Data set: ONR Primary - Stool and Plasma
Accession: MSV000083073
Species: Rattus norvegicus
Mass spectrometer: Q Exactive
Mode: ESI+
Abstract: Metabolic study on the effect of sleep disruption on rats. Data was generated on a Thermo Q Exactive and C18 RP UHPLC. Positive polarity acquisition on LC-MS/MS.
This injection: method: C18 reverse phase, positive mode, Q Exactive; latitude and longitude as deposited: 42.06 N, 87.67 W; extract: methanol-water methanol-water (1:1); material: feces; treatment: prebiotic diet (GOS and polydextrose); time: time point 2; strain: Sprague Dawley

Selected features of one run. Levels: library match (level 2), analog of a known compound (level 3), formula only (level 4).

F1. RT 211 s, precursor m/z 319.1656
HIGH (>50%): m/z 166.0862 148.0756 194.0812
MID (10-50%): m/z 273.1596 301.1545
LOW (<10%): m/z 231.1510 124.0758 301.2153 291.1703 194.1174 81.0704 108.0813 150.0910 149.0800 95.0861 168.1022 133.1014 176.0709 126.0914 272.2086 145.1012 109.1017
C17H23N2O4+; most likely C17H22N2O4 as [M+H]+. No structure assigned.
Peak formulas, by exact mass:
301.1545 C17H21N2O3+
291.1703 C16H23N2O3+
273.1596 C16H21N2O2+
194.1174 C11H16NO2+
194.0812 C10H12NO3+
176.0709 C10H10NO2+
168.1022 C9H14NO2+
166.0862 C9H12NO2+
150.0910 C9H12NO+
148.0756 C9H10NO+
145.1012 C11H13+
133.1014 C10H13+
126.0914 C7H12NO+
124.0758 C7H10NO+
109.1017 C8H13+
108.0813 C7H10N+
95.0861 C7H11+
81.0704 C6H9+

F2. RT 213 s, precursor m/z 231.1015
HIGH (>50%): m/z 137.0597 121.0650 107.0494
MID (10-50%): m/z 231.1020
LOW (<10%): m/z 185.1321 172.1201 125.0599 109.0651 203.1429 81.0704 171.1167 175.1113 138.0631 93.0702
C14H14O3, [M+H]+: Dihydroresveratrol or an isomer (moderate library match). Oc1ccc(CCc2cc(O)cc(O)c2)cc1.
Peak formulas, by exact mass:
231.1020 precursor
137.0597 C8H9O2+
125.0599 C7H9O2+
121.0650 C8H9O+
109.0651 C7H9O+
107.0494 C7H7O+
93.0702 C7H9+
81.0704 C6H9+

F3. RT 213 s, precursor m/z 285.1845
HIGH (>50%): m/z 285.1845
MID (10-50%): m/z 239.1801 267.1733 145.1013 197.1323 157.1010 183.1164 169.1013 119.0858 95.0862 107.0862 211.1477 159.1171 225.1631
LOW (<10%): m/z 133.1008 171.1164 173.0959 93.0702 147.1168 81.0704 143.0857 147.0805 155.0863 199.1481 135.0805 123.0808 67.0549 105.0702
Ion formula C19H25O2+; adduct and structure open.
Peak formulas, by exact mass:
285.1845 precursor
239.1801 C18H23+
211.1477 C16H19+
199.1481 C15H19+
197.1323 C15H17+
183.1164 C14H15+
173.0959 C12H13O+
171.1164 C13H15+
169.1013 C13H13+
159.1171 C12H15+
157.1010 C12H13+
155.0863 C12H11+
147.1168 C11H15+
147.0805 C10H11O+
145.1013 C11H13+
143.0857 C11H11+
135.0805 C9H11O+
133.1008 C10H13+
123.0808 C8H11O+
119.0858 C9H11+
107.0862 C8H11+
105.0702 C8H9+
95.0862 C7H11+
93.0702 C7H9+
81.0704 C6H9+
67.0549 C5H7+

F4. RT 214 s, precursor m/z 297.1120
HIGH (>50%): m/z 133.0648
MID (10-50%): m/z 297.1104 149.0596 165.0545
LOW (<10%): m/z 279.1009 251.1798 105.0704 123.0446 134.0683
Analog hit: Enterolactone | O=C1OCC(Cc2cccc(O)c2)C1Cc1cccc(O)c1 | [M+H-H2O]+ | delta +15.9949 | +O. That gives C18H17O4+. The link is tentative.
Peak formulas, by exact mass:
297.1104 precursor
165.0545 C9H9O3+
149.0596 C9H9O2+
133.0648 C9H9O+
123.0446 C7H7O2+
105.0704 C8H9+

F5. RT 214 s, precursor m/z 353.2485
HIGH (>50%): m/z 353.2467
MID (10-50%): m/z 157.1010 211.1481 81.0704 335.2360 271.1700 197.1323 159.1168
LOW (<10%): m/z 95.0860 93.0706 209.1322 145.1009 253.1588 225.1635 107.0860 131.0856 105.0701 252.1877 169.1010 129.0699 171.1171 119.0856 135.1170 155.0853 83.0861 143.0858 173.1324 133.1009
Ion formula C24H33O2+; adduct and structure open. Class: Steroids and steroid derivatives.
Peak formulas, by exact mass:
353.2467 precursor
271.1700 C18H23O2+
253.1588 C18H21O+
252.1877 C19H24+•
225.1635 C17H21+
211.1481 C16H19+
209.1322 C16H17+
197.1323 C15H17+
173.1324 C13H17+
171.1171 C13H15+
169.1010 C13H13+
159.1168 C12H15+
157.1010 C12H13+
155.0853 C12H11+
145.1009 C11H13+
143.0858 C11H11+
135.1170 C10H15+
133.1009 C10H13+
131.0856 C10H11+
129.0699 C10H9+
119.0856 C9H11+
107.0860 C8H11+
105.0701 C8H9+
95.0860 C7H11+
93.0706 C7H9+
83.0861 C6H11+
81.0704 C6H9+

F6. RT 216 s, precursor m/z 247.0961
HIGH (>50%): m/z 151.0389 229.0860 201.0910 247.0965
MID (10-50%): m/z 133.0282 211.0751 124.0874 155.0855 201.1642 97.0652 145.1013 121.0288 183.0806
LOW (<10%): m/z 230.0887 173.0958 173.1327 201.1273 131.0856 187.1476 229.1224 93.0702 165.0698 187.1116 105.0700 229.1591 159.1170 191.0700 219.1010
Ion formula C14H15O4+; adduct and structure open.
Peak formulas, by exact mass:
247.0965 precursor
229.0860 C14H13O3+
219.1010 C13H15O3+
211.0751 C14H11O2+
201.0910 C13H13O2+
191.0700 C11H11O3+
183.0806 C13H11O+
173.0958 C12H13O+
165.0698 C13H9+
159.1170 C12H15+
155.0855 C12H11+
151.0389 C8H7O3+
145.1013 C11H13+
133.0282 C8H5O2+
131.0856 C10H11+
121.0288 C7H5O2+
105.0700 C8H9+
97.0652 C6H9O+
93.0702 C7H9+

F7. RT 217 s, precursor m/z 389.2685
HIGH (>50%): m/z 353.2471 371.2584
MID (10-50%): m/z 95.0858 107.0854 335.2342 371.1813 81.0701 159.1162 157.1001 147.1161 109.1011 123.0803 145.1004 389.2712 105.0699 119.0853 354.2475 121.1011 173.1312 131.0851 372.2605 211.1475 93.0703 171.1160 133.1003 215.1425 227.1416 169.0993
Ion formula C24H37O4+; adduct and structure open.
Peak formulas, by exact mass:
389.2712 precursor
371.2584 C24H35O3+
353.2471 C24H33O2+
215.1425 C15H19O+
211.1475 C16H19+
159.1162 C12H15+
147.1161 C11H15+
131.0851 C10H11+
123.0803 C8H11O+
121.1011 C9H13+
119.0853 C9H11+
109.1011 C8H13+
107.0854 C8H11+
105.0699 C8H9+
95.0858 C7H11+
93.0703 C7H9+
81.0701 C6H9+

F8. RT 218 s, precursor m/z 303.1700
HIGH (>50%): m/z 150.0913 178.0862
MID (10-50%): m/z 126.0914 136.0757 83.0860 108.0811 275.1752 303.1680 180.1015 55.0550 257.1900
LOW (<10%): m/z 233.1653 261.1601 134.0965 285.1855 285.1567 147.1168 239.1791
Ion formula C17H23N2O3+; adduct and structure open.
Peak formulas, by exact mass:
303.1680 precursor
275.1752 C16H23N2O2+
261.1601 C15H21N2O2+
233.1653 C14H21N2O+
180.1015 C10H14NO2+
178.0862 C10H12NO2+
150.0913 C9H12NO+
147.1168 C11H15+
136.0757 C8H10NO+
134.0965 C9H12N+
126.0914 C7H12NO+
108.0811 C7H10N+
83.0860 C6H11+
55.0550 C4H7+

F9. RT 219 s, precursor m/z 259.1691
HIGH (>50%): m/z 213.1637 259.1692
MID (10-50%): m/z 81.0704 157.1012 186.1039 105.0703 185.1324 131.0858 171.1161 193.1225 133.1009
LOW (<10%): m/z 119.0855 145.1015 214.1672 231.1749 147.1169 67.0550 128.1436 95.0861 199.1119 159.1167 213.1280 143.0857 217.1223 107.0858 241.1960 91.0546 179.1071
C17H23O2+; most likely C17H22O2 as [M+H]+. No structure assigned.
Candidates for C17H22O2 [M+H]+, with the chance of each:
C=C1CCC2C(OC(=O)C23CC3C)C2C(=C)CCC12 (0.13)
C=C1CCC2C(=CCC)C(=O)OC2C2C(=C)CCC12 (0.04)
not listed (0.83)
Peak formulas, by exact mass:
259.1692 precursor
231.1749 C16H23O+
217.1223 C14H17O2+
213.1637 C16H21+
213.1280 C15H17O+
199.1119 C14H15O+
193.1225 C12H17O2+
186.1039 C13H14O+•
185.1324 C14H17+
179.1071 C11H15O2+
171.1161 C13H15+
159.1167 C12H15+
157.1012 C12H13+
147.1169 C11H15+
145.1015 C11H13+
143.0857 C11H11+
133.1009 C10H13+
131.0858 C10H11+
119.0855 C9H11+
107.0858 C8H11+
105.0703 C8H9+
95.0861 C7H11+
91.0546 C7H7+
81.0704 C6H9+
67.0550 C5H7+

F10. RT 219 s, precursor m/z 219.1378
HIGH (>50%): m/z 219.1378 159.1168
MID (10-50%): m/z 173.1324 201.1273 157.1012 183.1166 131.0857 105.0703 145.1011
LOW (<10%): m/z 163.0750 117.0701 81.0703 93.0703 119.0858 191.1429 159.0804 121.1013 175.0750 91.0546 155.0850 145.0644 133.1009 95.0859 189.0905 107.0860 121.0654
Ion formula C14H19O2+; adduct and structure open.
Peak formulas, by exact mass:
219.1378 precursor
201.1273 C14H17O+
191.1429 C13H19O+
189.0905 C12H13O2+
183.1166 C14H15+
175.0750 C11H11O2+
173.1324 C13H17+
163.0750 C10H11O2+
159.1168 C12H15+
159.0804 C11H11O+
157.1012 C12H13+
155.0850 C12H11+
145.1011 C11H13+
145.0644 C10H9O+
133.1009 C10H13+
131.0857 C10H11+
121.1013 C9H13+
121.0654 C8H9O+
119.0858 C9H11+
117.0701 C9H9+
107.0860 C8H11+
105.0703 C8H9+
95.0859 C7H11+
93.0703 C7H9+
91.0546 C7H7+
81.0703 C6H9+

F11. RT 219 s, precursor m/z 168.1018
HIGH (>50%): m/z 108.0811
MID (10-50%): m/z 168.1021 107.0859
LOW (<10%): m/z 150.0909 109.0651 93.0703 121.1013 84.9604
Ion formula C9H14NO2+; adduct and structure open. May be an in-source fragment.
Peak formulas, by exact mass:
168.1021 precursor
150.0909 C9H12NO+
109.0651 C7H9O+
108.0811 C7H10N+
107.0859 C8H11+
93.0703 C7H9+

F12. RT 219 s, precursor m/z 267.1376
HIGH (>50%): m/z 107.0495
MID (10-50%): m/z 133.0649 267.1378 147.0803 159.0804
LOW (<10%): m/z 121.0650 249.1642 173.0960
Ion formula C18H19O2+; adduct and structure open.
Peak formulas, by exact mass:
267.1378 precursor
173.0960 C12H13O+
159.0804 C11H11O+
147.0803 C10H11O+
133.0649 C9H9O+
121.0650 C8H9O+
107.0495 C7H7O+

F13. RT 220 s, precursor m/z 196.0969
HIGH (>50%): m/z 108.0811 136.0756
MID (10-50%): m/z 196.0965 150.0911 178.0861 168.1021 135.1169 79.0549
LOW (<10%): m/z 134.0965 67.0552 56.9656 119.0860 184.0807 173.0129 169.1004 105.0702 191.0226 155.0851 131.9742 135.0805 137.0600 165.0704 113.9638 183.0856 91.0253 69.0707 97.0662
Ion formula C10H14NO3+; adduct and structure open.
Peak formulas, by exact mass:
196.0965 precursor
178.0861 C10H12NO2+
168.1021 C9H14NO2+
150.0911 C9H12NO+
137.0600 C8H9O2+
136.0756 C8H10NO+
135.0805 C9H11O+
134.0965 C9H12N+
119.0860 C9H11+
108.0811 C7H10N+
105.0702 C8H9+
79.0549 C6H7+
69.0707 C5H9+
67.0552 C5H7+

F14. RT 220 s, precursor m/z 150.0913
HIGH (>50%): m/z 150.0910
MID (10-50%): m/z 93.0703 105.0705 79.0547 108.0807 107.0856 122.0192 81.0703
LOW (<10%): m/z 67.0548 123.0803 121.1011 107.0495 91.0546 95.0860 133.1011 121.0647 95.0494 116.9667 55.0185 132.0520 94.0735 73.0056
Ion formula C9H12NO+; adduct and structure open. May be an in-source fragment.
Peak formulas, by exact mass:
150.0910 precursor
123.0803 C8H11O+
121.0647 C8H9O+
108.0807 C7H10N+
107.0856 C8H11+
107.0495 C7H7O+
105.0705 C8H9+
95.0860 C7H11+
95.0494 C6H7O+
93.0703 C7H9+
91.0546 C7H7+
81.0703 C6H9+
79.0547 C6H7+
67.0548 C5H7+
55.0185 C3H3O+

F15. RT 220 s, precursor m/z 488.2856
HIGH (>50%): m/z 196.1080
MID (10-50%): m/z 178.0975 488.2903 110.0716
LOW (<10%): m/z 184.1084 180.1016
Not annotated.

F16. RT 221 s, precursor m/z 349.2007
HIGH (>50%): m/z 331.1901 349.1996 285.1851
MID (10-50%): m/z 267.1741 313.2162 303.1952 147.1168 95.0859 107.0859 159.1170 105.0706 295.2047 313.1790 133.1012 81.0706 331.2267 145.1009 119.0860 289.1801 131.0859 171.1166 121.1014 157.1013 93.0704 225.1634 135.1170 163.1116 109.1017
C20H29O5+; most likely C20H28O5 as [M+H]+. No structure assigned.
Peak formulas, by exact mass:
349.1996 precursor
331.1901 C20H27O4+
303.1952 C19H27O3+
289.1801 C18H25O3+
285.1851 C19H25O2+
267.1741 C19H23O+
225.1634 C17H21+
171.1166 C13H15+
163.1116 C11H15O+
159.1170 C12H15+
157.1013 C12H13+
147.1168 C11H15+
145.1009 C11H13+
135.1170 C10H15+
133.1012 C10H13+
131.0859 C10H11+
121.1014 C9H13+
119.0860 C9H11+
109.1017 C8H13+
107.0859 C8H11+
105.0706 C8H9+
95.0859 C7H11+
93.0704 C7H9+
81.0706 C6H9+

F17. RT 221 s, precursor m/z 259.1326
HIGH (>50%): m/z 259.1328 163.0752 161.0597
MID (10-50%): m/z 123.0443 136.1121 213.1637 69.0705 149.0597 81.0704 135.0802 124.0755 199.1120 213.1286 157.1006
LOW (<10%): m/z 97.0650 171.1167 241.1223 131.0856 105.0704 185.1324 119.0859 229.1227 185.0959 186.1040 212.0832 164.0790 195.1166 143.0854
Ion formula C16H19O3+; adduct and structure open.
Peak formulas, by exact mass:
259.1328 precursor
241.1223 C16H17O2+
229.1227 C15H17O2+
213.1286 C15H17O+
199.1120 C14H15O+
195.1166 C15H15+
185.1324 C14H17+
185.0959 C13H13O+
171.1167 C13H15+
163.0752 C10H11O2+
161.0597 C10H9O2+
157.1006 C12H13+
149.0597 C9H9O2+
143.0854 C11H11+
135.0802 C9H11O+
131.0856 C10H11+
123.0443 C7H7O2+
119.0859 C9H11+
105.0704 C8H9+
97.0650 C6H9O+
81.0704 C6H9+
69.0705 C5H9+

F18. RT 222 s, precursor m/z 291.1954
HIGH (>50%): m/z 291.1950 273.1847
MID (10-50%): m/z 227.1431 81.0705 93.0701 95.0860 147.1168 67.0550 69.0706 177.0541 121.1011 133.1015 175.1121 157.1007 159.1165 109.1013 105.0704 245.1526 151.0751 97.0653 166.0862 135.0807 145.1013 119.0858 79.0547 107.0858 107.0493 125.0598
Ion formula C18H27O3+; adduct and structure open.
Peak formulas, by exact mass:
291.1950 precursor
273.1847 C18H25O2+
227.1431 C16H19O+
177.0541 C10H9O3+
175.1121 C12H15O+
159.1165 C12H15+
157.1007 C12H13+
151.0751 C9H11O2+
147.1168 C11H15+
145.1013 C11H13+
135.0807 C9H11O+
133.1015 C10H13+
125.0598 C7H9O2+
121.1011 C9H13+
119.0858 C9H11+
109.1013 C8H13+
107.0858 C8H11+
107.0493 C7H7O+
105.0704 C8H9+
97.0653 C6H9O+
95.0860 C7H11+
93.0701 C7H9+
81.0705 C6H9+
79.0547 C6H7+
69.0706 C5H9+
67.0550 C5H7+

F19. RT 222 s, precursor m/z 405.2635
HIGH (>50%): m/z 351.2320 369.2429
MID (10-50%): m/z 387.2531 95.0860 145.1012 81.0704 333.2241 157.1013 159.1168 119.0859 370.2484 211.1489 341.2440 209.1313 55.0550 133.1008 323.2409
C24H37O5+; most likely C24H36O5 as [M+H]+. No structure assigned. Class: Steroids and steroid derivatives.
Peak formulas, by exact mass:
387.2531 C24H35O4+
369.2429 C24H33O3+
351.2320 C24H31O2+
211.1489 C16H19+
159.1168 C12H15+
157.1013 C12H13+
145.1012 C11H13+
133.1008 C10H13+
119.0859 C9H11+
95.0860 C7H11+
81.0704 C6H9+
55.0550 C4H7+

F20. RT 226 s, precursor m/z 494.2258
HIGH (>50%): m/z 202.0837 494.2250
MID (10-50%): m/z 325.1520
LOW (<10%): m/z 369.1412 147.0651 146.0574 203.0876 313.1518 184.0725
Unassigned.
